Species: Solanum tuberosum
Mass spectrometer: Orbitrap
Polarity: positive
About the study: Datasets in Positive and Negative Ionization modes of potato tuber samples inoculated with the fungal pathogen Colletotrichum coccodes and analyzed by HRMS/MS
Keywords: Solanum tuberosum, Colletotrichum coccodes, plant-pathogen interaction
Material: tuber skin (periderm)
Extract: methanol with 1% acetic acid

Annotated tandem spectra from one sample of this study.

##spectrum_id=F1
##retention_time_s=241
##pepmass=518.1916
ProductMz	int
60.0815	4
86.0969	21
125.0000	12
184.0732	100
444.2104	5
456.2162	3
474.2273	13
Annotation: Unknown.

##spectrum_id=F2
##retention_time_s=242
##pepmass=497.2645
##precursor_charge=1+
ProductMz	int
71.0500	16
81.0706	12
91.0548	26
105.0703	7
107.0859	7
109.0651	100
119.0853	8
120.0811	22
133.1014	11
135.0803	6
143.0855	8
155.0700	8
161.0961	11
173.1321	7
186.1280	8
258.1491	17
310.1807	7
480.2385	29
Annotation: Ion C28H37N2O6+, likely [M+NH4]+ of C28H33NO6; structure open. Confidence 0.98.
Chance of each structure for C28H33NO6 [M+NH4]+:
- CC1C=COC(=O)OC23C(O)=NC(Cc4ccccc4)C2C(C)C2(C)OC2C3C=CCC(C)C1=O 28%
- not listed 72%
Annotated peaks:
- 480.2385: C28H34NO6+
- 310.1807: C20H24NO2+
- 258.1491: C16H20NO2+
- 186.1280: C13H16N+
- 173.1321: C13H17+
- 161.0961: C11H13O+
- 155.0700: C8H11O3+
- 143.0855: C11H11+
- 135.0803: C9H11O+
- 133.1014: C10H13+
- 120.0811: C8H10N+
- 119.0853: C9H11+
- 109.0651: C7H9O+
- 107.0859: C8H11+
- 105.0703: C8H9+
- 91.0548: C7H7+
- 81.0706: C6H9+
- 71.0500: C4H7O+

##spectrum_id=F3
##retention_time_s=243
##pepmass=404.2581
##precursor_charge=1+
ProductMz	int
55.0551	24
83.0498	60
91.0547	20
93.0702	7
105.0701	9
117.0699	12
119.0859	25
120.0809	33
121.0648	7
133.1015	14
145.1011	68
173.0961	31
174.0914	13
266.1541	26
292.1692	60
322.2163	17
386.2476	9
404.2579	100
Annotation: Composition C27H34NO2+; not identified further. Possibly formed in the source. Confidence 0.93.
Annotated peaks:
- 404.2579: C27H34NO2+ (precursor)
- 386.2476: C27H32NO+
- 322.2163: C22H28NO+
- 292.1692: C20H22NO+
- 266.1541: C18H20NO+
- 174.0914: C11H12NO+
- 173.0961: C12H13O+
- 145.1011: C11H13+
- 133.1015: C10H13+
- 121.0648: C8H9O+
- 120.0809: C8H10N+
- 119.0859: C9H11+
- 117.0699: C9H9+
- 105.0701: C8H9+
- 93.0702: C7H9+
- 91.0547: C7H7+
- 83.0498: C5H7O+
- 55.0551: C4H7+

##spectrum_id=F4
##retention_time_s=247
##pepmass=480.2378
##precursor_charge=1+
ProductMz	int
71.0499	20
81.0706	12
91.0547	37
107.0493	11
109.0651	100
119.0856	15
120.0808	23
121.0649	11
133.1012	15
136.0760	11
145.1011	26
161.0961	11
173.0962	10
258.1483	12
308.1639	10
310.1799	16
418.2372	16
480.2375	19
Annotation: Composition C28H34NO6+; not identified further. Confidence 0.98.
Annotated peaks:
- 480.2375: C28H34NO6+ (precursor)
- 418.2372: C27H32NO3+
- 310.1799: C20H24NO2+
- 173.0962: C12H13O+
- 161.0961: C11H13O+
- 145.1011: C11H13+
- 136.0760: C8H10NO+
- 133.1012: C10H13+
- 121.0649: C8H9O+
- 120.0808: C8H10N+
- 119.0856: C9H11+
- 109.0651: C7H9O+
- 107.0493: C7H7O+
- 91.0547: C7H7+
- 81.0706: C6H9+
- 71.0499: C4H7O+

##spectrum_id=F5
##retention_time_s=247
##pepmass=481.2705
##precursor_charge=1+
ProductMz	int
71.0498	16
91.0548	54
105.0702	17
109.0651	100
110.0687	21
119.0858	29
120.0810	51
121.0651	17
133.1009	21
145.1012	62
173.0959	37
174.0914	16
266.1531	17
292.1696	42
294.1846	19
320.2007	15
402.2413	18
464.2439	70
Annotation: Ion C28H37N2O5+, likely [M+NH4]+ of C28H33NO5; structure open. Confidence 0.93.
Chance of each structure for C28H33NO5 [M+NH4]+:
- cytochalasin Z16, CC1=CC2C=CCC(C)C(=O)C(C)C=COC(=O)OC23C(=O)NC(Cc2ccccc2)C3C1C 21%
- not listed 79%
Annotated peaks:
- 464.2439: C28H34NO5+
- 402.2413: C24H34O5+•
- 320.2007: C22H26NO+
- 292.1696: C20H22NO+
- 174.0914: C11H12NO+
- 173.0959: C12H13O+
- 145.1012: C11H13+
- 133.1009: C10H13+
- 121.0651: C8H9O+
- 120.0810: C8H10N+
- 119.0858: C9H11+
- 109.0651: C7H9O+
- 105.0702: C8H9+
- 91.0548: C7H7+
- 71.0498: C4H7O+

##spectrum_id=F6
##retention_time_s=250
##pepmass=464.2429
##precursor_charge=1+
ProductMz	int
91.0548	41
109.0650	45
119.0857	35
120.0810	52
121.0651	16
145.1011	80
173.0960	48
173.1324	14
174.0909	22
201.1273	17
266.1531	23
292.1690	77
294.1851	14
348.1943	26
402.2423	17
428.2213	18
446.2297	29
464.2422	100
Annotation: Composition C28H34NO5+; not identified further. Likely class: Isoindoles and derivatives. Confidence 0.99.
Chance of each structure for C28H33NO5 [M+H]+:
- Arundisin F, CC1=CCOC(=O)OC23C(=O)NC(Cc4ccccc4)C2C(C)C(C)=CC3C=CCC(C)C1=O 25%
- CC1=CCC(=O)OC23C(=O)NC(Cc4ccccc4)C2C(C)C2(C)OC2C3C=CCC(C)C1=O 5%
- not listed 70%
Annotated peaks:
- 464.2422: C28H34NO5+ (precursor)
- 402.2423: C27H32NO2+
- 348.1943: C20H28O5+•
- 294.1851: C20H24NO+
- 201.1273: C14H17O+
- 174.0909: C11H12NO+
- 173.1324: C13H17+
- 173.0960: C12H13O+
- 145.1011: C11H13+
- 121.0651: C8H9O+
- 120.0810: C8H10N+
- 119.0857: C9H11+
- 109.0650: C7H9O+
- 91.0548: C7H7+

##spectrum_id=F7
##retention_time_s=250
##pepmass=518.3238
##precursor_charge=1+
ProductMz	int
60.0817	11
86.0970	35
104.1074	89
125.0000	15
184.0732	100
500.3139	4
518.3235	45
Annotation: Fragments are those of a lysophosphatidylcholine. Mass fits LPC 18:3, C26H48NO7P, as [M+H]+.
Annotated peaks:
- 518.3235: C26H49NO7P+ (precursor)
- 500.3139: C26H47NO6P+
- 184.0732: C5H15NO4P+
- 125.0000: C2H6O4P+
- 104.1074: C5H14NO+
- 86.0970: C5H12N+
- 60.0817: C3H10N+

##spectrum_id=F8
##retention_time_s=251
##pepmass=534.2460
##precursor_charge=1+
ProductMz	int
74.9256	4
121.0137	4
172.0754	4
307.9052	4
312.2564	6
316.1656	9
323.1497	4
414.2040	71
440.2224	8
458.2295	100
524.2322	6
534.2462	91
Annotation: Ion C29H37NNaO7+, likely [M+Na]+ of C29H37NO7; structure open. Confidence 0.97.
Annotated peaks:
- 534.2462: C29H37NNaO7+ (precursor)
- 458.2295: C27H33NNaO4+
- 414.2040: C25H29NNaO3+
- 323.1497: C17H23O6+
- 172.0754: C11H10NO+
- 121.0137: C3H5O5+

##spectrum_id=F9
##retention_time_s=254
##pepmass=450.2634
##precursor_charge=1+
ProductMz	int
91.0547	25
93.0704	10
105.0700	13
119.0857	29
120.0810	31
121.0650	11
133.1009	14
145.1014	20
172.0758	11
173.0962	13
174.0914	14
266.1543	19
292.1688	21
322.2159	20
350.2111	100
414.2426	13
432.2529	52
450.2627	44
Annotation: Composition C28H36NO4+; not identified further. Confidence 1.00.
Annotated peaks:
- 450.2627: C28H36NO4+ (precursor)
- 432.2529: C28H34NO3+
- 414.2426: C28H32NO2+
- 350.2111: C23H28NO2+
- 322.2159: C19H30O4+•
- 292.1688: C17H24O4+•
- 266.1543: C18H20NO+
- 174.0914: C11H12NO+
- 173.0962: C12H13O+
- 172.0758: C11H10NO+
- 145.1014: C11H13+
- 133.1009: C10H13+
- 121.0650: C8H9O+
- 120.0810: C8H10N+
- 119.0857: C9H11+
- 105.0700: C8H9+
- 93.0704: C7H9+
- 91.0547: C7H7+

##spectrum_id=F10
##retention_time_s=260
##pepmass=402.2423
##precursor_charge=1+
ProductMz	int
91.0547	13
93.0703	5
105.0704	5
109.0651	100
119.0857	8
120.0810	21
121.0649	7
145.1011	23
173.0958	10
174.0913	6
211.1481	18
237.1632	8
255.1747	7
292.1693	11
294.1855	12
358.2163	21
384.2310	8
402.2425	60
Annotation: Composition C27H32NO2+; not identified further. Confidence 0.94.
Annotated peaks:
- 402.2425: C27H32NO2+ (precursor)
- 358.2163: C25H28NO+
- 294.1855: C20H24NO+
- 292.1693: C20H22NO+
- 255.1747: C18H23O+
- 211.1481: C16H19+
- 174.0913: C11H12NO+
- 173.0958: C12H13O+
- 145.1011: C11H13+
- 121.0649: C8H9O+
- 120.0810: C8H10N+
- 119.0857: C9H11+
- 109.0651: C7H9O+
- 105.0704: C8H9+
- 93.0703: C7H9+
- 91.0547: C7H7+

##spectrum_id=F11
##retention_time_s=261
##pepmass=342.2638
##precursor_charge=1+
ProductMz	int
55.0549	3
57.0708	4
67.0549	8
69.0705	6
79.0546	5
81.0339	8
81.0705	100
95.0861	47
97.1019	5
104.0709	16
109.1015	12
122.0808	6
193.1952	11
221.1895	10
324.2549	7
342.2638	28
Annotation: Composition C19H36NO4+; not identified further. Confidence 1.00.
Annotated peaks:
- 342.2638: C19H36NO4+ (precursor)
- 324.2549: C19H34NO3+
- 193.1952: C14H25+
- 122.0808: C4H12NO3+
- 109.1015: C8H13+
- 104.0709: C4H10NO2+
- 97.1019: C7H13+
- 95.0861: C7H11+
- 81.0705: C6H9+
- 81.0339: C5H5O+
- 79.0546: C6H7+
- 69.0705: C5H9+
- 67.0549: C5H7+
- 57.0708: C4H9+

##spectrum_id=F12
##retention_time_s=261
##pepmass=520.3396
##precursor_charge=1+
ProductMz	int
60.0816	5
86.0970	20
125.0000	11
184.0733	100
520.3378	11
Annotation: Level 3: LPC 18:2 | C26H50NO7P | [M+H]+. The chain is known only by its carbons and double bonds.
Annotated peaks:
- 520.3378: C26H51NO7P+ (precursor)
- 184.0733: C5H15NO4P+
- 125.0000: C2H6O4P+
- 86.0970: C5H12N+
- 60.0816: C3H10N+

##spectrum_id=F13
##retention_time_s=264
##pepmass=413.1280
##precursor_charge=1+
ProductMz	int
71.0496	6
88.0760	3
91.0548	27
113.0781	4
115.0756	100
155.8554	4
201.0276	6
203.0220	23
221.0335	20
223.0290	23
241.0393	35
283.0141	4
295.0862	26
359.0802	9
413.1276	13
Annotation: Best structure, with high confidence: cyflufenamid, O=C(Cc1ccccc1)NC(=NOCC1CC1)c1c(C(F)(F)F)ccc(F)c1F (C20H17F5N2O2, [M+H]+). Likely class: Benzene and substituted derivatives. Confidence 0.97.
Chance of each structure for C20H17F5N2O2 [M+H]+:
- cyflufenamid, O=C(Cc1ccccc1)NC(=NOCC1CC1)c1c(C(F)(F)F)ccc(F)c1F 97%
- not listed 3%
Annotated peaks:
- 413.1276: C20H18F5N2O2+ (precursor)
- 283.0141: C12H3F4N2O2+
- 221.0335: C11H4F3N2+
- 201.0276: C8H4F3N2O+
- 115.0756: C6H11O2+
- 71.0496: C4H7O+ from *OCC1CC1

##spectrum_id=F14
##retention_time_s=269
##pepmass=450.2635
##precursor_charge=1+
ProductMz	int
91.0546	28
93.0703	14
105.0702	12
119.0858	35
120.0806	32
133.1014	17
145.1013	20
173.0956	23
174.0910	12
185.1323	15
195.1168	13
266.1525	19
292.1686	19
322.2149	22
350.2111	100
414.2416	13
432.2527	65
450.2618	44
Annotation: Composition C28H36NO4+; not identified further. Confidence 1.00.
Annotated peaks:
- 450.2618: C28H36NO4+ (precursor)
- 432.2527: C28H34NO3+
- 350.2111: C23H28NO2+
- 322.2149: C19H30O4+•
- 292.1686: C17H24O4+•
- 266.1525: C15H22O4+•
- 195.1168: C15H15+
- 185.1323: C14H17+
- 174.0910: C11H12NO+
- 173.0956: C12H13O+
- 145.1013: C11H13+
- 133.1014: C10H13+
- 120.0806: C8H10N+
- 119.0858: C9H11+
- 105.0702: C8H9+
- 93.0703: C7H9+
- 91.0546: C7H7+

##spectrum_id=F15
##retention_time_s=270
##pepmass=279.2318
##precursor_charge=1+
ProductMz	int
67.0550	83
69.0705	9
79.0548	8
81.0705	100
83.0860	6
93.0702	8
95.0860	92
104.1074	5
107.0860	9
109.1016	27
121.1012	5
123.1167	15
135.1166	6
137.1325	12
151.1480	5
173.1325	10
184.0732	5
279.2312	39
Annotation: Composition C18H31O2+; not identified further. Likely class: Fatty Acyls. Confidence 1.00.
Annotated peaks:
- 279.2312: C18H31O2+ (precursor)
- 151.1480: C11H19+
- 137.1325: C10H17+
- 135.1166: C10H15+
- 123.1167: C9H15+
- 121.1012: C9H13+
- 109.1016: C8H13+
- 107.0860: C8H11+
- 95.0860: C7H11+
- 93.0702: C7H9+
- 83.0860: C6H11+
- 81.0705: C6H9+
- 79.0548: C6H7+
- 69.0705: C5H9+
- 67.0550: C5H7+

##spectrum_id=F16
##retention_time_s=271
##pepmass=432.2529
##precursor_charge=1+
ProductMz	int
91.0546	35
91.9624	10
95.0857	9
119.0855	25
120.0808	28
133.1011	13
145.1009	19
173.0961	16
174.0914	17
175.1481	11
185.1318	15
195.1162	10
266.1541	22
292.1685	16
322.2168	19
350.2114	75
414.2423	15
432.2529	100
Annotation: Composition C28H34NO3+; not identified further. Confidence 1.00.
Annotated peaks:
- 432.2529: C28H34NO3+ (precursor)
- 414.2423: C28H32NO2+
- 350.2114: C23H28NO2+
- 322.2168: C22H28NO+
- 266.1541: C18H20NO+
- 175.1481: C13H19+
- 174.0914: C11H12NO+
- 173.0961: C12H13O+
- 145.1009: C11H13+
- 133.1011: C10H13+
- 120.0808: C8H10N+
- 119.0855: C9H11+
- 95.0857: C7H11+
- 91.0546: C7H7+

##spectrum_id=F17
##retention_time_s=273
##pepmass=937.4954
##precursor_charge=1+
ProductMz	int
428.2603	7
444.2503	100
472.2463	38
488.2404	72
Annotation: Unassigned.

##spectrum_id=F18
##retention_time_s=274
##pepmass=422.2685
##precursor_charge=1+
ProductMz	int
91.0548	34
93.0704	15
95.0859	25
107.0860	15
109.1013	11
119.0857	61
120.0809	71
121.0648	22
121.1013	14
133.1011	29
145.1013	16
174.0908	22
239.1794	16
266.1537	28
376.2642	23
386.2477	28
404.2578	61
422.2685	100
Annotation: Composition C27H36NO3+; not identified further. Confidence 1.00.
Annotated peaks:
- 422.2685: C27H36NO3+ (precursor)
- 404.2578: C27H34NO2+
- 386.2477: C27H32NO+
- 376.2642: C26H34NO+
- 266.1537: C18H20NO+
- 239.1794: C18H23+
- 174.0908: C11H12NO+
- 145.1013: C11H13+
- 133.1011: C10H13+
- 121.1013: C9H13+
- 121.0648: C8H9O+
- 120.0809: C8H10N+
- 119.0857: C9H11+
- 109.1013: C8H13+
- 107.0860: C8H11+
- 95.0859: C7H11+
- 93.0704: C7H9+
- 91.0548: C7H7+

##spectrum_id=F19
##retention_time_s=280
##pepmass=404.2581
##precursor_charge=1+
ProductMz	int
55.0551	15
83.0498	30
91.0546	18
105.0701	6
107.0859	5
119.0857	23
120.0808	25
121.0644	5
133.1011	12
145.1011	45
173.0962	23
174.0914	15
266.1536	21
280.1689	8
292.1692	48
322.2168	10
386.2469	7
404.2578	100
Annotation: Composition C27H34NO2+; not identified further. Confidence 0.93.
Annotated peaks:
- 404.2578: C27H34NO2+ (precursor)
- 322.2168: C22H28NO+
- 292.1692: C20H22NO+
- 266.1536: C18H20NO+
- 174.0914: C11H12NO+
- 173.0962: C12H13O+
- 145.1011: C11H13+
- 133.1011: C10H13+
- 121.0644: C8H9O+
- 120.0808: C8H10N+
- 119.0857: C9H11+
- 107.0859: C8H11+
- 105.0701: C8H9+
- 91.0546: C7H7+
- 83.0498: C5H7O+
- 55.0551: C4H7+

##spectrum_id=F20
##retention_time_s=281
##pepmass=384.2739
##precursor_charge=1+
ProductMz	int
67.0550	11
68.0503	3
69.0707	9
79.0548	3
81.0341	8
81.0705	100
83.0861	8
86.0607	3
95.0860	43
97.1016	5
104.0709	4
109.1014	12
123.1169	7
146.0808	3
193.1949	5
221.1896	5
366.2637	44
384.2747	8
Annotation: Ion C21H38NO5+, likely [M+H]+ of C21H37NO5; structure open. Confidence 0.80.
Annotated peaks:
- 384.2747: C21H38NO5+ (precursor)
- 366.2637: C21H36NO4+
- 221.1896: C15H25O+
- 193.1949: C14H25+
- 123.1169: C9H15+
- 109.1014: C8H13+
- 97.1016: C7H13+
- 95.0860: C7H11+
- 83.0861: C6H11+
- 81.0705: C6H9+
- 81.0341: C5H5O+
- 69.0707: C5H9+
- 67.0550: C5H7+
